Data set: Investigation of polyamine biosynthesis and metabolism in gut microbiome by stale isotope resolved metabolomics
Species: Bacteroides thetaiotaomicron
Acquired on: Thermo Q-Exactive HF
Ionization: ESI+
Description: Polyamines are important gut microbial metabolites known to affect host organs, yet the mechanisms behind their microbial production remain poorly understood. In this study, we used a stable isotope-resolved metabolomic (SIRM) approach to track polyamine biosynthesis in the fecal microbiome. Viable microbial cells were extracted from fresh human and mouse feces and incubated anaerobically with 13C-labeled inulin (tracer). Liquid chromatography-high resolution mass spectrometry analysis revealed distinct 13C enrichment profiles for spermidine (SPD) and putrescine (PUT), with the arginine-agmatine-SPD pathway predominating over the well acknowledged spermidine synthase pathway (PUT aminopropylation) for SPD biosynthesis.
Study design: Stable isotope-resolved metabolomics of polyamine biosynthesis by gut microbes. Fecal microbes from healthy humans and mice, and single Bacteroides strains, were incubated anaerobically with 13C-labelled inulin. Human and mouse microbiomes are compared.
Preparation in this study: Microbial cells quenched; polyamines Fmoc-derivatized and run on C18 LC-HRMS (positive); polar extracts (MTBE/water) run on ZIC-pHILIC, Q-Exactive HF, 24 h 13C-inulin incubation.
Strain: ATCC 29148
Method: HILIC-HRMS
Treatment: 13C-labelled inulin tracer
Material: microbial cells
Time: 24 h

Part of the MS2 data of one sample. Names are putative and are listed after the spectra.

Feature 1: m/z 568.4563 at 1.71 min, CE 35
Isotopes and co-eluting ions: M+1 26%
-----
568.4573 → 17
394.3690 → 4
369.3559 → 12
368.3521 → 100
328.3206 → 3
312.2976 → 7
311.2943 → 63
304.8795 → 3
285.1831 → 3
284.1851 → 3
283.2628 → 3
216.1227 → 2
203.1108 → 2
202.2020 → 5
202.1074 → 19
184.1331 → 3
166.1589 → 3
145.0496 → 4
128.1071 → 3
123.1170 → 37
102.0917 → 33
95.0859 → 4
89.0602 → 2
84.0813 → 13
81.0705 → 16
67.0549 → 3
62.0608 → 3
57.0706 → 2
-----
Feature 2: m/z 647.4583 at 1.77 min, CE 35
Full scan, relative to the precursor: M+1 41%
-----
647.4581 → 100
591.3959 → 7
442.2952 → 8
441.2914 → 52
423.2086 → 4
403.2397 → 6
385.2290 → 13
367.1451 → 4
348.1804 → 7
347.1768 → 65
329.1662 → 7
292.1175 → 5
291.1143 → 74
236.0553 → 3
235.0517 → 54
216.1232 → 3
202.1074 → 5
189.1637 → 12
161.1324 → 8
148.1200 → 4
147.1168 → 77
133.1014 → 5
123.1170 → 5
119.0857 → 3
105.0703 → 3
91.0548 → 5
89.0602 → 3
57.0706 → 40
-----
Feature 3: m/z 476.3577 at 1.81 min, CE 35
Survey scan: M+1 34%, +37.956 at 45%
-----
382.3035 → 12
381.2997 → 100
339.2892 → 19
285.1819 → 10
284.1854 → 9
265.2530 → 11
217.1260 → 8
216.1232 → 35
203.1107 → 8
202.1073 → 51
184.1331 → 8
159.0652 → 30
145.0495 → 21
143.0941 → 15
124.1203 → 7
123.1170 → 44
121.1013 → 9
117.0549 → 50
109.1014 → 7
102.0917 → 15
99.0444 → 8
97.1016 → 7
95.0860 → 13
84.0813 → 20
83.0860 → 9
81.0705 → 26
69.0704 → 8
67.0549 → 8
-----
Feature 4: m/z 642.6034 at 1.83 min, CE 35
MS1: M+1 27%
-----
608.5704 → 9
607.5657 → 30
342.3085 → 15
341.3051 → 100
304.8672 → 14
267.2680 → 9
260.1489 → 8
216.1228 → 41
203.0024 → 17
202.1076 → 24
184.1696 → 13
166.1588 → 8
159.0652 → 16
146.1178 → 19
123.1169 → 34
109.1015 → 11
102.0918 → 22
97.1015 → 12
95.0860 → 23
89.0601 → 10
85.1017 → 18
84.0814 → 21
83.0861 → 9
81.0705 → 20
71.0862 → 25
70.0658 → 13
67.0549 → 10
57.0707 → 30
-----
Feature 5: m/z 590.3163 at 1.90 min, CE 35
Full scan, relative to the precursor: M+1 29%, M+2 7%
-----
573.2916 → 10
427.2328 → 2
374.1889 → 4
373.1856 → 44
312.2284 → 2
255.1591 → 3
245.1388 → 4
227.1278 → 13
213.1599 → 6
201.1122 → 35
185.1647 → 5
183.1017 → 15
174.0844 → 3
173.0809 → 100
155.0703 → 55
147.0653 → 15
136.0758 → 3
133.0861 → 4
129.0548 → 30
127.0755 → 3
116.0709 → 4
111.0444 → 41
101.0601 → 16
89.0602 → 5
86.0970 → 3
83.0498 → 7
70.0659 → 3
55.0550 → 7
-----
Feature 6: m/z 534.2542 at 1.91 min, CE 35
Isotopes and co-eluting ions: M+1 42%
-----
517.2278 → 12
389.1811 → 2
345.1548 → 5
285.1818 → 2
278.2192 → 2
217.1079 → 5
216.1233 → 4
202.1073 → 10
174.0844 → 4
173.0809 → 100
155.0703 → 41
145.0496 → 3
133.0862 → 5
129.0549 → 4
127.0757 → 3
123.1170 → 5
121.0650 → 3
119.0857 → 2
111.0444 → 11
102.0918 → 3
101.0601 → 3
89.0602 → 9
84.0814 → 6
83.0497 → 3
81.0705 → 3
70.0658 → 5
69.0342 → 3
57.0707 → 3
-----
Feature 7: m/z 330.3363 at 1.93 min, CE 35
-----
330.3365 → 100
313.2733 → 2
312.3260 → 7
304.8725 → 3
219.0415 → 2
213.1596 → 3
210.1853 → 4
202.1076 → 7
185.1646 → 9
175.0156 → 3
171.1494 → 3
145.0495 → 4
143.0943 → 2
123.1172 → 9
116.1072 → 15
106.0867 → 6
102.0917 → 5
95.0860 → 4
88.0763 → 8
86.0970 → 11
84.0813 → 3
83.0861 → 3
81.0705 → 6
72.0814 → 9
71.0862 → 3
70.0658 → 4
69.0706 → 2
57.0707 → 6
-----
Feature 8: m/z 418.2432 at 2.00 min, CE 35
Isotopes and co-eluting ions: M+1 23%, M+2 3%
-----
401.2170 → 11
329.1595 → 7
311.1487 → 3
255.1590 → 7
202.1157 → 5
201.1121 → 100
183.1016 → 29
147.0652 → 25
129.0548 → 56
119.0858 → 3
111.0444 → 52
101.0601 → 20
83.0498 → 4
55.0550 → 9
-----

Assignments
1 (568.4563): Likely formula C33H61NO6 ([M+H]+, ion C33H62NO6+). Likely class: Fatty Acyls.
Possible structures for C33H61NO6 [M+H]+ (probability): CCCCCCCCCCCCCCCCCC(=O)OCCN1C(C)(C)CC(OC(=O)CCC(=O)O)CC1(C)C (in silico) 0.22; none of these 0.78
Annotated peaks: 81.0705 C6H9+; 84.0813 C5H10N+; 95.0859 C7H11+; 102.0917 C5H12NO+; 123.1170 C9H15+; 202.1074 C9H16NO4+; 311.2943 C20H39O2+; 368.3521 C23H46NO2+; 394.3690 C25H48NO2+ (loss of C8H14O4); 568.4573 C33H62NO6+ precursor
2 (647.4583): Likely formula C42H63O3P ([M+H]+, ion C42H64O3P+). Likely class: Benzene and substituted derivatives.
Possible structures for C42H63O3P [M+H]+ (probability): Irgafos 168, CC(C)(C)c1ccc(OP(Oc2ccc(C(C)(C)C)cc2C(C)(C)C)Oc2ccc(C(C)(C)C)cc2C(C)(C)C)c(C(C)(C)C)c1 0.30; tris(3,5-ditert-butylphenyl) phosphite, CC(C)(C)c1cc(OP(Oc2cc(C(C)(C)C)cc(C(C)(C)C)c2)Oc2cc(C(C)(C)C)cc(C(C)(C)C)c2)cc(C(C)(C)C)c1 0.07; none of these 0.63
Annotated peaks: 57.0706 C4H9+; 91.0548 C7H7+; 119.0857 C9H11+; 123.1170 C9H15+; 133.1014 C10H13+; 147.1168 C11H15+; 161.1324 C12H17+; 189.1637 C14H21+; 235.0517 C12H12O3P+; 291.1143 C16H20O3P+; 347.1768 C20H28O3P+; 403.2397 C24H36O3P+; 423.2086 C26H32O3P+; 591.3959 C38H56O3P+ (loss of C4H8); 647.4581 C42H64O3P+ precursor
3 (476.3577): Ion formula C25H50NO7+; adduct and structure open. Estimated probability 0.98.
Annotated peaks: 67.0549 C5H7+; 69.0704 C5H9+; 81.0705 C6H9+; 83.0860 C6H11+; 95.0860 C7H11+; 97.1016 C7H13+; 99.0444 C5H7O2+; 109.1014 C8H13+; 117.0549 C5H9O3+; 121.1013 C9H13+; 123.1170 C9H15+; 145.0495 C6H9O4+; 159.0652 C7H11O4+; 184.1331 C10H18NO2+; 202.1073 C9H16NO4+; 216.1232 C10H18NO4+; 265.2530 C18H33O+; 339.2892 C21H39O3+ (loss of C4H11NO4); 381.2997 C23H41O4+ (loss of C2H9NO3)
4 (642.6034): Ion formula C39H80NO5+; adduct and structure open. Likely class: Glycerolipids.
Annotated peaks: 57.0707 C4H9+; 67.0549 C5H7+; 71.0862 C5H11+; 81.0705 C6H9+; 83.0861 C6H11+; 85.1017 C6H13+; 95.0860 C7H11+; 97.1015 C7H13+; 109.1015 C8H13+; 123.1169 C9H15+; 159.0652 C7H11O4+; 166.1588 C11H20N+; 184.1696 C11H22NO+; 202.1076 C9H16NO4+; 216.1228 C10H18NO4+; 267.2680 C18H35O+; 341.3051 C21H41O3+; 607.5657 C39H75O4+ (loss of H2O + NH3)
5 (590.3163): Likely formula C28H44O12 ([M+NH4]+, ion C28H48NO12+).
Annotated peaks: 55.0550 C4H7+; 83.0498 C5H7O+; 89.0602 C4H9O2+; 101.0601 C5H9O2+; 111.0444 C6H7O2+; 129.0548 C6H9O3+; 147.0653 C6H11O4+; 155.0703 C8H11O3+; 173.0809 C8H13O4+; 183.1017 C10H15O3+; 201.1122 C10H17O4+; 227.1278 C12H19O4+; 245.1388 C12H21O5+; 373.1856 C18H29O8+; 573.2916 C28H45O12+ (loss of NH3)
6 (534.2542): Ion formula C24H40NO12+; adduct and structure open. Estimated probability 0.93.
Annotated peaks: 89.0602 C4H9O2+; 111.0444 C6H7O2+; 123.1170 C9H15+; 129.0549 C6H9O3+; 133.0862 C6H13O3+; 155.0703 C8H11O3+; 173.0809 C8H13O4+; 202.1073 C9H16NO4+; 216.1233 C10H18NO4+; 217.1079 C10H17O5+; 345.1548 C16H25O8+ (loss of C8H15NO4); 517.2278 C24H37O12+ (loss of NH3)
7 (330.3363): Ion formula C20H44NO2+; adduct and structure open. Estimated probability 0.93.
Annotated peaks: 57.0707 C4H9+; 69.0706 C5H9+; 71.0862 C5H11+; 81.0705 C6H9+; 83.0861 C6H11+; 95.0860 C7H11+; 123.1172 C9H15+; 312.3260 C20H42NO+ (loss of H2O); 330.3365 C20H44NO2+ precursor
8 (418.2432): [M+NH4]+ of C20H32O8. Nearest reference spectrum (AA-BD)2 cylic, C1CCOC(=O)CCCCC(=O)OCCCCOC(=O)CCCCC(=O)OC1; the fit is partial, so an isomer is as likely.
Annotated peaks: 55.0550 C4H7+; 83.0498 C5H7O+; 101.0601 C5H9O2+; 111.0444 C6H7O2+; 129.0548 C6H9O3+; 147.0652 C6H11O4+; 183.1016 C10H15O3+; 201.1121 C10H17O4+; 255.1590 C14H23O4+ (loss of C6H13NO4); 401.2170 C20H33O8+ (loss of NH3)
